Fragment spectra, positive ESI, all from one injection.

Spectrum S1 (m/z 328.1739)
  107.0850 = 13 (C8H11+)
  173.0957 = 18 (C12H13O+)
  179.1062 = 18 (C11H15O2+)
  187.1109 = 21 (C13H15O+)
  205.1211 = 25 (C13H17O2+)
  215.1057 = 14 (C14H15O2+)
  219.1008 = 16 (C13H15O3+)
  229.1223 = 18 (C15H17O2+ (loss of CH9NO4))
  233.1168 = 23 (C14H17O3+ (loss of C2H9NO3))
  247.1321 = 34 (C15H19O3+ (loss of CH7NO3))
  251.1264 = 24 (C14H19O4+ (loss of C2H7NO2))
  261.1115 = 14 (C15H17O4+ (loss of CH9NO2))
  265.1106 = 21
  265.1423 = 40 (C15H21O4+ (loss of CH5NO2))
  275.1262 = 49 (C16H19O4+ (loss of 2 H2O + NH3))
  279.1216 = 15 (C15H19O5+ (loss of CH7NO))
  283.1528 = 23 (C15H23O5+ (loss of CH3NO))
  293.1010 = 23
  293.1368 = 100 (C16H21O5+ (loss of H2O + NH3))
  311.1106 = 29
  311.1469 = 64 (C16H23O6+ (loss of NH3))
  328.1725 = 14 (precursor)
Assignment: Ion C16H26NO6+, likely [M+NH4]+ of C16H22O6; structure open. (p = 0.98). tR 5.2 min.

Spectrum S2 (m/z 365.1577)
  147.0800 = 16 (C10H11O+)
  161.0956 = 16 (C11H13O+)
  189.0900 = 16 (C12H13O2+)
  199.1106 = 25 (C14H15O+)
  217.0852 = 17 (C13H13O3+)
  227.1056 = 19 (C15H15O2+)
  241.1215 = 26 (C16H17O2+)
  245.1172 = 18 (C15H17O3+)
  255.1365 = 17 (C17H19O2+)
  259.1312 = 24 (C16H19O3+)
  269.1164 = 22 (C17H17O3+ (loss of C2H8O4))
  273.1463 = 17
  287.0902 = 19 (C16H15O5+ (loss of C3H10O2))
  287.1261 = 30 (C17H19O4+ (loss of C2H6O3))
  301.1413 = 35 (C18H21O4+ (loss of CH2O2 + H2O))
  305.1371 = 17 (C17H21O5+ (loss of C2H4O2))
  319.1529 = 21 (C18H23O5+ (loss of CH2O2))
  329.1375 = 18 (C19H21O5+ (loss of 2 H2O))
  329.1724 = 16
  347.1112 = 17
  347.1481 = 39 (C19H23O6+ (loss of H2O))
  365.1570 = 100 (precursor)
Assignment: Composition C19H25O7+; not identified further. (p = 1.00). tR 5.3 min.

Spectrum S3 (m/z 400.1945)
  227.1058 = 19
  245.1157 = 27
  259.1310 = 24 (C16H19O3+)
  273.1468 = 24 (C17H21O3+)
  277.1418 = 21 (C16H21O4+)
  287.1264 = 33 (C17H19O4+)
  291.1210 = 23 (C16H19O5+)
  301.1071 = 20
  301.1420 = 36 (C18H21O4+ (loss of CH9NO4))
  305.1000 = 27 (C16H17O6+ (loss of C3H13NO2))
  305.1368 = 32 (C17H21O5+ (loss of C2H9NO3))
  319.1526 = 54 (C18H23O5+ (loss of CH7NO3))
  333.1318 = 35 (C18H21O6+ (loss of CH9NO2))
  337.1256 = 27 (C17H21O7+ (loss of C2H9NO))
  337.1628 = 27 (C18H25O6+ (loss of CH5NO2))
  347.1105 = 22
  347.1469 = 55 (C19H23O6+ (loss of 2 H2O + NH3))
  347.1849 = 24
  351.1437 = 22 (C18H23O7+ (loss of CH7NO))
  365.1206 = 40
  365.1583 = 100 (C19H25O7+ (loss of H2O + NH3))
  383.1737 = 35
Assignment: Ion C19H30NO8+, likely [M+NH4]+ of C19H26O8; structure open. (p = 0.95). tR 5.3 min.

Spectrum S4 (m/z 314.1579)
  173.0952 = 15 (C12H13O+)
  177.0898 = 17 (C11H13O2+)
  187.1112 = 15 (C13H15O+)
  189.1263 = 14 (C13H17O+)
  191.1054 = 23 (C12H15O2+)
  201.0907 = 13 (C13H13O2+)
  205.1214 = 30 (C13H17O2+)
  209.1160 = 10 (C12H17O3+)
  215.1055 = 21 (C14H15O2+ (loss of CH9NO4))
  219.1009 = 26 (C13H15O3+ (loss of C2H9NO3))
  233.1161 = 62 (C14H17O3+ (loss of CH7NO3))
  233.1526 = 15
  237.1111 = 20 (C13H17O4+ (loss of C2H7NO2))
  247.0955 = 12 (C14H15O4+ (loss of CH9NO2))
  251.1268 = 55 (C14H19O4+ (loss of CH5NO2))
  261.1111 = 38 (C15H17O4+ (loss of 2 H2O + NH3))
  261.1469 = 13
  279.1214 = 100 (C15H19O5+ (loss of H2O + NH3))
  279.1565 = 15
  297.1315 = 62 (C15H21O6+ (loss of NH3))
  297.1678 = 22
  314.1586 = 16 (precursor)
Assignment: Ion C15H24NO6+, likely [M+NH4]+ of C15H20O6; structure open. (p = 0.97). tR 4.9 min.

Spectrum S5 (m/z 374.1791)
  99.0437 = 27 (C5H7O2+)
  173.0954 = 25 (C12H13O+)
  191.1060 = 24 (C12H15O2+)
  201.0907 = 22 (C13H13O2+)
  219.0997 = 33
  233.1161 = 36 (C14H17O3+)
  237.1113 = 24 (C13H17O4+)
  247.0946 = 28 (C14H15O4+)
  261.1108 = 54 (C15H17O4+)
  275.1262 = 24 (C16H19O4+ (loss of CH9NO4))
  279.1210 = 49 (C15H19O5+ (loss of C2H9NO3))
  289.1049 = 38 (C16H17O5+ (loss of CH11NO3))
  293.1365 = 54 (C16H21O5+ (loss of CH7NO3))
  297.1314 = 26 (C15H21O6+ (loss of C2H7NO2))
  307.1162 = 46 (C16H19O6+ (loss of CH9NO2))
  311.1473 = 26 (C16H23O6+ (loss of CH5NO2))
  321.1317 = 65 (C17H21O6+ (loss of 2 H2O + NH3))
  321.1691 = 28
  325.1267 = 34 (C16H21O7+ (loss of CH7NO))
  339.1056 = 31
  339.1427 = 100 (C17H23O7+ (loss of H2O + NH3))
  357.1558 = 24
Assignment: Ion C17H28NO8+, likely [M+NH4]+ of C17H24O8; structure open. (p = 0.97). tR 5.2 min.

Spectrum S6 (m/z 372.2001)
  137.0592 = 12 (C8H9O2+)
  139.0748 = 51 (C8H11O2+)
  165.0540 = 100 (C9H9O3+)
  197.0800 = 21 (C10H13O4+)
  231.1009 = 11
  249.1116 = 11
  259.0953 = 15 (C15H15O4+)
  259.1305 = 13
  273.1472 = 13 (C17H21O3+ (loss of CH9NO4))
  277.1055 = 17 (C15H17O5+ (loss of C3H13NO2))
  291.1211 = 15 (C16H19O5+ (loss of C2H11NO2))
  291.1573 = 16 (C17H23O4+ (loss of CH7NO3))
  295.1162 = 11 (C15H19O6+ (loss of C3H11NO))
  305.1001 = 13
  309.1365 = 12
  309.1679 = 12 (C17H25O5+ (loss of CH5NO2))
  319.1156 = 17
  319.1525 = 24 (C18H23O5+ (loss of 2 H2O + NH3))
  323.1109 = 11
  337.1262 = 37
  337.1633 = 26 (C18H25O6+ (loss of H2O + NH3))
  355.1369 = 21
Assignment: Ion C18H30NO7+, likely [M+NH4]+ of C18H26O7; structure open. (p = 0.95). tR 5.3 min.

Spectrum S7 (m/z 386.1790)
  227.1059 = 23 (C15H15O2+)
  231.1003 = 20
  245.1161 = 32 (C15H17O3+)
  259.1324 = 17 (C16H19O3+)
  263.1267 = 21 (C15H19O4+)
  273.1102 = 24 (C16H17O4+)
  277.1420 = 21 (C16H21O4+)
  287.1271 = 31 (C17H19O4+ (loss of CH9NO4))
  291.0851 = 18 (C15H15O6+ (loss of C3H13NO2))
  291.1212 = 41 (C16H19O5+ (loss of C2H9NO3))
  305.1366 = 71 (C17H21O5+ (loss of CH7NO3))
  309.1313 = 22 (C16H21O6+ (loss of C2H7NO2))
  315.1208 = 26 (C18H19O5+ (loss of H9NO3))
  319.1165 = 22 (C17H19O6+ (loss of CH9NO2))
  323.1469 = 35 (C17H23O6+ (loss of CH5NO2))
  333.0943 = 18
  333.1317 = 68 (C18H21O6+ (loss of 2 H2O + NH3))
  333.1682 = 21
  351.1050 = 28
  351.1422 = 100 (C18H23O7+ (loss of H2O + NH3))
  351.1801 = 26
  369.1544 = 29
Assignment: Ion C18H28NO8+, likely [M+NH4]+ of C18H24O8; structure open. (p = 0.97). tR 4.7 min.

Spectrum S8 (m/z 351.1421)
  135.0798 = 16 (C9H11O+)
  161.0954 = 14 (C11H13O+)
  199.1111 = 14 (C14H15O+)
  201.0910 = 14 (C13H13O2+)
  203.1055 = 15 (C13H15O2+)
  213.0899 = 19 (C14H13O2+)
  227.1055 = 19 (C15H15O2+)
  231.1004 = 15 (C14H15O3+)
  241.1217 = 14 (C16H17O2+)
  245.1157 = 21 (C15H17O3+)
  259.1313 = 16 (C16H19O3+ (loss of C2H4O4))
  273.1112 = 24 (C16H17O4+ (loss of C2H6O3))
  273.1470 = 14 (C17H21O3+ (loss of CH2O4))
  287.1264 = 26 (C17H19O4+ (loss of CH2O2 + H2O))
  287.1626 = 17
  291.1214 = 22 (C16H19O5+ (loss of C2H4O2))
  305.1362 = 24 (C17H21O5+ (loss of CH2O2))
  315.1194 = 17
  315.1579 = 18
  333.1322 = 44 (C18H21O6+ (loss of H2O))
  333.1696 = 21
  351.1414 = 100 (precursor)
Assignment: Composition C18H23O7+; not identified further. (p = 1.00). tR 5.1 min.

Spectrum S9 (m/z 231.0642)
  133.0644 = 5 (C9H9O+ (loss of C4H2O3))
  161.0591 = 100 (C10H9O2+ (loss of C3H2O2))
  175.0747 = 23 (C11H11O2+ (loss of C2O2))
  185.0955 = 2
  185.1321 = 2
  189.0537 = 19 (C11H9O3+ (loss of C2H2O))
  203.0692 = 17 (C12H11O3+ (loss of CO))
  203.1064 = 2
  231.0643 = 34 (precursor)
Assignment: Composition C13H11O4+; not identified further. (p = 0.97). tR 5.0 min.

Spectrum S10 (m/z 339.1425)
  159.0799 = 29 (C11H11O+)
  163.0746 = 28 (C10H11O2+)
  173.0952 = 34 (C12H13O+)
  187.1109 = 27 (C13H15O+)
  189.0900 = 29 (C12H13O2+)
  201.0899 = 38 (C13H13O2+)
  201.1265 = 27 (C14H17O+)
  205.0847 = 29 (C12H13O3+)
  215.1061 = 45 (C14H15O2+)
  219.1006 = 32 (C13H15O3+)
  229.1216 = 30 (C15H17O2+)
  233.1165 = 34 (C14H17O3+)
  243.1007 = 42 (C15H15O3+ (loss of C2H8O4))
  247.0949 = 29 (C14H15O4+ (loss of C3H8O3))
  261.1111 = 64 (C15H17O4+ (loss of C2H6O3))
  275.1266 = 46 (C16H19O4+ (loss of CH2O2 + H2O))
  293.1369 = 35 (C16H21O5+ (loss of CH2O2))
  303.1212 = 43 (C17H19O5+ (loss of 2 H2O))
  321.0945 = 28
  321.1312 = 81 (C17H21O6+ (loss of H2O))
  321.1692 = 29
  339.1411 = 100 (precursor)
Assignment: Composition C17H23O7+; not identified further. (p = 1.00). tR 4.7 min.

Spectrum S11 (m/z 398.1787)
  243.0999 = 18
  257.1157 = 23 (C16H17O3+)
  271.1317 = 34 (C17H19O3+)
  275.1275 = 24 (C16H19O4+)
  285.1106 = 21 (C17H17O4+)
  289.1426 = 22 (C17H21O4+)
  299.1262 = 26 (C18H19O4+ (loss of CH9NO4))
  299.1630 = 26
  303.1205 = 42 (C17H19O5+ (loss of C2H9NO3))
  303.1556 = 16
  317.1364 = 55 (C18H21O5+ (loss of CH7NO3))
  317.1729 = 16
  321.1320 = 22 (C17H21O6+ (loss of C2H7NO2))
  327.1207 = 19 (C19H19O5+ (loss of H9NO3))
  327.1581 = 24
  335.1471 = 46 (C18H23O6+ (loss of CH5NO2))
  345.1316 = 54 (C19H21O6+ (loss of 2 H2O + NH3))
  345.1690 = 39
  363.1051 = 23
  363.1420 = 100 (C19H23O7+ (loss of H2O + NH3))
  363.1806 = 35
  381.1531 = 53 (C19H25O8+ (loss of NH3))
Assignment: Ion C19H28NO8+, likely [M+NH4]+ of C19H24O8; structure open. (p = 0.95). tR 4.9 min.

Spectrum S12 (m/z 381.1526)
  119.0851 = 17 (C9H11+)
  151.0747 = 10 (C9H11O2+)
  159.0807 = 18 (C11H11O+)
  165.0900 = 10 (C10H13O2+)
  177.0898 = 10 (C11H13O2+)
  215.1053 = 11 (C14H15O2+)
  257.1164 = 23 (C16H17O3+)
  261.1111 = 18 (C15H17O4+)
  271.1321 = 11 (C17H19O3+)
  285.1111 = 25 (C17H17O4+ (loss of C2H8O4))
  303.1208 = 18 (C17H19O5+ (loss of C2H6O3))
  317.1379 = 11 (C18H21O5+ (loss of CH2O2 + H2O))
  317.1729 = 10
  331.1169 = 15 (C18H19O6+ (loss of CH6O2))
  335.1486 = 17 (C18H23O6+ (loss of CH2O2))
  345.1313 = 25 (C19H21O6+ (loss of 2 H2O))
  345.1689 = 15
  346.1350 = 11
  363.1414 = 40 (C19H23O7+ (loss of H2O))
  363.1797 = 15
  364.1425 = 15
  381.1520 = 100 (precursor)
Assignment: Composition C19H25O8+; not identified further. (p = 0.99). tR 5.1 min.

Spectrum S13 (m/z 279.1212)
  131.0848 = 17 (C10H11+)
  145.1005 = 20 (C11H13+)
  149.0228 = 25 (C8H5O3+)
  173.0950 = 30 (C12H13O+)
  177.0901 = 21 (C11H13O2+)
  187.0747 = 19 (C12H11O2+ (loss of C3H8O3))
  187.1110 = 42 (C13H15O+ (loss of C2H4O4))
  191.0689 = 19 (C11H11O3+ (loss of C4H8O2))
  191.1054 = 23 (C12H15O2+ (loss of C3H4O3))
  201.0899 = 29 (C13H13O2+ (loss of C2H6O3))
  205.0849 = 17 (C12H13O3+ (loss of C3H6O2))
  205.1212 = 20 (C13H17O2+ (loss of C2H2O3))
  215.1066 = 30 (C14H15O2+ (loss of CH2O2 + H2O))
  219.0650 = 22 (C12H11O4+ (loss of C3H8O))
  219.1005 = 35 (C13H15O3+ (loss of C2H4O2))
  233.0803 = 22 (C13H13O4+ (loss of C2H6O))
  233.1162 = 68 (C14H17O3+ (loss of CH2O2))
  247.0943 = 27
  261.0774 = 30
  261.1107 = 76 (C15H17O4+ (loss of H2O))
  261.1474 = 19
  279.1210 = 100 (precursor)
Assignment: Composition C15H19O5+; not identified further. (p = 1.00). tR 4.9 min.

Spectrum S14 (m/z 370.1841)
  187.1111 = 15 (C13H15O+)
  215.1065 = 21
  229.0849 = 15
  229.1216 = 21 (C15H17O2+)
  233.1167 = 17 (C14H17O3+)
  243.1369 = 14 (C16H19O2+)
  247.1317 = 19 (C15H19O3+)
  257.1158 = 19 (C16H17O3+)
  271.1312 = 24 (C17H19O3+ (loss of CH9NO4))
  275.0931 = 25
  275.1236 = 24
  289.1057 = 25 (C16H17O5+ (loss of C2H11NO2))
  289.1421 = 40 (C17H21O4+ (loss of CH7NO3))
  299.1258 = 17 (C18H19O4+ (loss of H9NO3))
  307.1160 = 20 (C16H19O6+ (loss of C2H9NO))
  307.1523 = 29 (C17H23O5+ (loss of CH5NO2))
  317.0999 = 23
  317.1371 = 54 (C18H21O5+ (loss of 2 H2O + NH3))
  335.1105 = 40
  335.1473 = 100 (C18H23O6+ (loss of H2O + NH3))
  353.1210 = 23
  353.1583 = 48 (C18H25O7+ (loss of NH3))
Assignment: Ion C18H28NO7+, likely [M+NH4]+ of C18H24O7; structure open. (p = 0.97). tR 4.8 min.

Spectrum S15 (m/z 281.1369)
  119.0851 = 21 (C9H11+)
  133.1008 = 18 (C10H13+)
  147.0797 = 20 (C10H11O+)
  157.1007 = 30 (C12H13+)
  161.0954 = 40 (C11H13O+)
  163.0745 = 20 (C10H11O2+)
  175.0748 = 34 (C11H11O2+)
  175.1108 = 38 (C12H15O+)
  189.0899 = 33 (C12H13O2+ (loss of C3H8O3))
  193.0855 = 25 (C11H13O3+ (loss of C4H8O2))
  199.1115 = 25 (C14H15O+ (loss of CH6O4))
  203.1059 = 47 (C13H15O2+ (loss of C2H6O3))
  217.0860 = 24 (C13H13O3+ (loss of C2H8O2))
  217.1215 = 57 (C14H17O2+ (loss of CH2O2 + H2O))
  221.0796 = 30 (C12H13O4+ (loss of C3H8O))
  221.1154 = 32 (C13H17O3+ (loss of C2H4O2))
  235.0954 = 31 (C13H15O4+ (loss of C2H6O))
  235.1322 = 35 (C14H19O3+ (loss of CH2O2))
  245.1153 = 25 (C15H17O3+ (loss of 2 H2O))
  263.0903 = 28
  263.1267 = 74 (C15H19O4+ (loss of H2O))
  281.1368 = 100 (precursor)
Assignment: Composition C15H21O5+; not identified further. (p = 1.00). tR 4.8 min.

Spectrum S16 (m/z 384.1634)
  201.0902 = 28 (C13H13O2+)
  215.1058 = 26 (C14H15O2+)
  229.1220 = 23 (C15H17O2+)
  243.0996 = 27 (C15H15O3+)
  245.1167 = 26 (C15H17O3+)
  261.1104 = 34 (C15H17O4+)
  271.0952 = 23 (C16H15O4+)
  275.1264 = 27 (C16H19O4+)
  285.1469 = 39
  289.1057 = 34 (C16H17O5+ (loss of C2H9NO3))
  303.1210 = 59 (C17H19O5+ (loss of CH7NO3))
  303.1573 = 41
  313.1411 = 23
  317.1005 = 33 (C17H17O6+ (loss of CH9NO2))
  321.1316 = 57 (C17H21O6+ (loss of CH5NO2))
  321.1689 = 23
  331.1152 = 61 (C18H19O6+ (loss of 2 H2O + NH3))
  331.1530 = 50
  349.1262 = 100 (C18H21O7+ (loss of H2O + NH3))
  349.1636 = 89
  367.1352 = 67
  367.1748 = 34
Assignment: Ion C18H26NO8+, likely [M+NH4]+ of C18H22O8; structure open. (p = 0.96). tR 5.0 min.

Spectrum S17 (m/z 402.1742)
  99.0437 = 23 (C5H7O2+)
  109.0644 = 21 (C7H9O+)
  132.1014 = 100
  173.0954 = 21 (C12H13O+)
  191.1059 = 20 (C12H15O2+)
  201.0903 = 21 (C13H13O2+)
  219.1011 = 21 (C13H15O3+)
  243.1007 = 34 (C15H15O3+)
  247.0955 = 25
  261.1103 = 31 (C15H17O4+)
  289.1053 = 43 (C16H17O5+)
  303.1208 = 39 (C17H19O5+ (loss of CH9NO4))
  307.1159 = 44 (C16H19O6+ (loss of C2H9NO3))
  321.1315 = 47 (C17H21O6+ (loss of CH7NO3))
  331.1520 = 21
  335.1112 = 29 (C17H19O7+ (loss of CH9NO2))
  339.1432 = 33 (C17H23O7+ (loss of CH5NO2))
  349.1259 = 65 (C18H21O7+ (loss of 2 H2O + NH3))
  349.1640 = 41
  367.1368 = 86 (C18H23O8+ (loss of H2O + NH3))
  367.1755 = 34
  385.1460 = 36
Assignment: Composition C18H28NO9+; not identified further. (p = 1.00). tR 4.7 min.

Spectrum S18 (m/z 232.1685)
  132.0800 = 2
  161.0588 = 2
  162.0628 = 3
  174.1270 = 100 (C12H16N+ (loss of C3H6O))
  190.0494 = 3
  214.0486 = 3
  232.1686 = 24 (precursor)
Assignment: Ion C15H22NO+, likely [M+H]+ of C15H21NO; structure open. (p = 0.96). tR 4.9 min.
Ranked candidates for C15H21NO [M+H]+: 1-(1-benzyl-5-methylpyrrolidin-2-yl)propan-2-one, CC(=O)CC1CCC(C)N1Cc1ccccc1 0.10; none of these 0.90

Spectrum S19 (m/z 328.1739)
  161.0957 = 20 (C11H13O+)
  187.1109 = 25 (C13H15O+)
  189.0903 = 20
  191.1054 = 24 (C12H15O2+)
  205.0852 = 24
  205.1216 = 29 (C13H17O2+)
  215.1051 = 23 (C14H15O2+)
  219.1009 = 20 (C13H15O3+)
  219.1372 = 20 (C14H19O2+)
  233.0800 = 23 (C13H13O4+ (loss of C3H13NO2))
  233.1161 = 39 (C14H17O3+ (loss of C2H9NO3))
  247.0955 = 33 (C14H15O4+ (loss of C2H11NO2))
  247.1321 = 51 (C15H19O3+ (loss of CH7NO3))
  251.0895 = 20 (C13H15O5+ (loss of C3H11NO))
  251.1265 = 20 (C14H19O4+ (loss of C2H7NO2))
  265.1059 = 48 (C14H17O5+ (loss of C2H9NO))
  265.1417 = 52 (C15H21O4+ (loss of CH5NO2))
  275.1263 = 64 (C16H19O4+ (loss of 2 H2O + NH3))
  293.1002 = 61
  293.1369 = 100 (C16H21O5+ (loss of H2O + NH3))
  311.1103 = 58
  311.1471 = 72 (C16H23O6+ (loss of NH3))
Assignment: Ion C16H26NO6+, likely [M+NH4]+ of C16H22O6; structure open. (p = 0.97). tR 4.8 min.

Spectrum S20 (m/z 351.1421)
  173.0957 = 12 (C12H13O+)
  189.0903 = 15 (C12H13O2+)
  201.0906 = 15 (C13H13O2+)
  213.0888 = 11
  217.1217 = 12 (C14H17O2+)
  227.1060 = 14 (C15H15O2+)
  231.0998 = 12 (C14H15O3+)
  245.1162 = 23 (C15H17O3+)
  255.0999 = 18 (C16H15O3+ (loss of C2H8O4))
  259.1320 = 18 (C16H19O3+ (loss of C2H4O4))
  269.1140 = 11
  273.0751 = 16 (C15H13O5+ (loss of C3H10O2))
  273.1109 = 20 (C16H17O4+ (loss of C2H6O3))
  287.1259 = 24 (C17H19O4+ (loss of CH2O2 + H2O))
  291.1220 = 17 (C16H19O5+ (loss of C2H4O2))
  305.1378 = 27 (C17H21O5+ (loss of CH2O2))
  315.1201 = 14
  315.1574 = 18
  333.0954 = 15
  333.1317 = 38 (C18H21O6+ (loss of H2O))
  333.1687 = 15
  351.1409 = 100 (precursor)
Assignment: Composition C18H23O7+; not identified further. (p = 1.00). tR 4.6 min.

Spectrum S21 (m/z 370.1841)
  161.0960 = 15 (C11H13O+)
  187.1107 = 18 (C13H15O+)
  215.1060 = 18
  229.1217 = 17 (C15H17O2+)
  233.1163 = 18 (C14H17O3+)
  247.1313 = 21 (C15H19O3+)
  257.1150 = 27
  271.1314 = 24 (C17H19O3+ (loss of CH9NO4))
  275.1267 = 38 (C16H19O4+ (loss of C2H9NO3))
  289.1419 = 45 (C17H21O4+ (loss of CH7NO3))
  293.1363 = 19 (C16H21O5+ (loss of C2H7NO2))
  303.1215 = 23 (C17H19O5+ (loss of CH9NO2))
  307.1158 = 18 (C16H19O6+ (loss of C2H9NO))
  307.1529 = 25 (C17H23O5+ (loss of CH5NO2))
  317.1367 = 47 (C18H21O5+ (loss of 2 H2O + NH3))
  317.1738 = 20
  321.1319 = 16 (C17H21O6+ (loss of CH7NO))
  335.1100 = 33
  335.1470 = 100 (C18H23O6+ (loss of H2O + NH3))
  335.1842 = 17
  353.1203 = 20
  353.1585 = 50 (C18H25O7+ (loss of NH3))
Assignment: Ion C18H28NO7+, likely [M+NH4]+ of C18H24O7; structure open. (p = 0.95). tR 5.3 min.

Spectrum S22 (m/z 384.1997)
  229.1207 = 34
  243.1007 = 24
  243.1372 = 25 (C16H19O2+)
  261.1122 = 23
  261.1473 = 25 (C16H21O3+)
  271.1313 = 30 (C17H19O3+)
  275.1265 = 23 (C16H19O4+)
  285.1467 = 39 (C18H21O3+ (loss of CH9NO4))
  289.1060 = 28 (C16H17O5+ (loss of C3H13NO2))
  289.1418 = 26 (C17H21O4+ (loss of C2H9NO3))
  303.1210 = 39 (C17H19O5+ (loss of C2H11NO2))
  303.1573 = 41 (C18H23O4+ (loss of CH7NO3))
  307.1151 = 26
  321.1314 = 41 (C17H21O6+ (loss of C2H9NO))
  321.1686 = 24 (C18H25O5+ (loss of CH5NO2))
  331.1159 = 24
  331.1524 = 73 (C19H23O5+ (loss of 2 H2O + NH3))
  335.1111 = 26
  349.1265 = 81
  349.1637 = 100 (C19H25O6+ (loss of H2O + NH3))
  367.1342 = 36
  367.1772 = 54
Assignment: Ion C19H30NO7+, likely [M+NH4]+ of C19H26O7; structure open. (p = 0.95). tR 5.4 min.

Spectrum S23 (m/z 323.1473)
  157.1004 = 22 (C12H13+)
  161.0956 = 21 (C11H13O+)
  173.0957 = 24 (C12H13O+)
  175.0743 = 23 (C11H11O2+)
  185.0953 = 23 (C13H13O+)
  189.0901 = 34 (C12H13O2+)
  199.1114 = 32 (C14H15O+)
  203.0692 = 22 (C12H11O3+)
  203.1058 = 41 (C13H15O2+)
  217.0855 = 26 (C13H13O3+)
  217.1216 = 48 (C14H17O2+)
  231.1004 = 28 (C14H15O3+ (loss of C3H8O3))
  245.0798 = 25 (C14H13O4+ (loss of C3H10O2))
  245.1167 = 37 (C15H17O3+ (loss of C2H6O3))
  259.1309 = 40 (C16H19O3+ (loss of CH2O2 + H2O))
  263.1265 = 28 (C15H19O4+ (loss of C2H4O2))
  277.1051 = 20 (C15H17O5+ (loss of C2H6O))
  277.1414 = 25 (C16H21O4+ (loss of CH2O2))
  287.1269 = 33 (C17H19O4+ (loss of 2 H2O))
  305.1000 = 26
  305.1363 = 64 (C17H21O5+ (loss of H2O))
  323.1464 = 100 (precursor)
Assignment: Composition C17H23O6+; not identified further. (p = 1.00). tR 4.9 min.

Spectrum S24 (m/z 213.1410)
  83.0853 = 16 (C6H11+)
  84.9597 = 2
  88.0755 = 3
  90.0369 = 48 (C3H8NS+)
  97.0758 = 8 (C5H9N2+)
  102.0368 = 4 (C4H8NS+)
  107.0850 = 3
  116.0522 = 2
  121.1006 = 1
  124.1116 = 2
  125.0591 = 2
  131.0632 = 88 (C5H11N2S+ (loss of C6H10))
  135.0800 = 2
  139.0746 = 3
  153.0542 = 3
  167.0695 = 2
  167.1060 = 2
  168.0835 = 13 (C9H14NS+ (loss of C2H7N))
  179.1535 = 2
  181.0852 = 4
  195.1005 = 3
  213.1412 = 100 (precursor)
Assignment: Ion C11H21N2S+, likely [M+H]+ of C11H20N2S; structure open. (p = 0.93). tR 5.0 min.

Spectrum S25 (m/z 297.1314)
  109.0645 = 43 (C7H9O+)
  145.1007 = 39 (C11H13+)
  159.0797 = 41 (C11H11O+)
  159.1164 = 41 (C12H15+)
  163.0751 = 47 (C10H11O2+)
  173.0950 = 58 (C12H13O+)
  177.0902 = 58 (C11H13O2+)
  187.1103 = 46 (C13H15O+)
  191.0696 = 48 (C11H11O3+)
  191.1060 = 100 (C12H15O2+)
  201.0905 = 45 (C13H13O2+ (loss of C2H8O4))
  205.0848 = 52 (C12H13O3+ (loss of C3H8O3))
  205.1216 = 59 (C13H17O2+ (loss of C2H4O4))
  219.1008 = 88 (C13H15O3+ (loss of C2H6O3))
  232.9270 = 39
  233.1168 = 62 (C14H17O3+ (loss of CH2O2 + H2O))
  237.1109 = 88 (C13H17O4+ (loss of C2H4O2))
  251.1256 = 54
  261.1108 = 63 (C15H17O4+ (loss of 2 H2O))
  279.1208 = 94 (C15H19O5+ (loss of H2O))
  279.1563 = 39
  297.1313 = 86 (precursor)
Assignment: Composition C15H21O6+; not identified further. (p = 0.99). tR 4.9 min.

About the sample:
Source given for the study: environmental samples
MS platform: Q Exactive
Extract: solid phase extraction (PPL), methanol
Setting: Amazon rain-forest soil
Material: soil dissolved organic matter
Method: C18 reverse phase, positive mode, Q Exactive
Title: Soil DOM
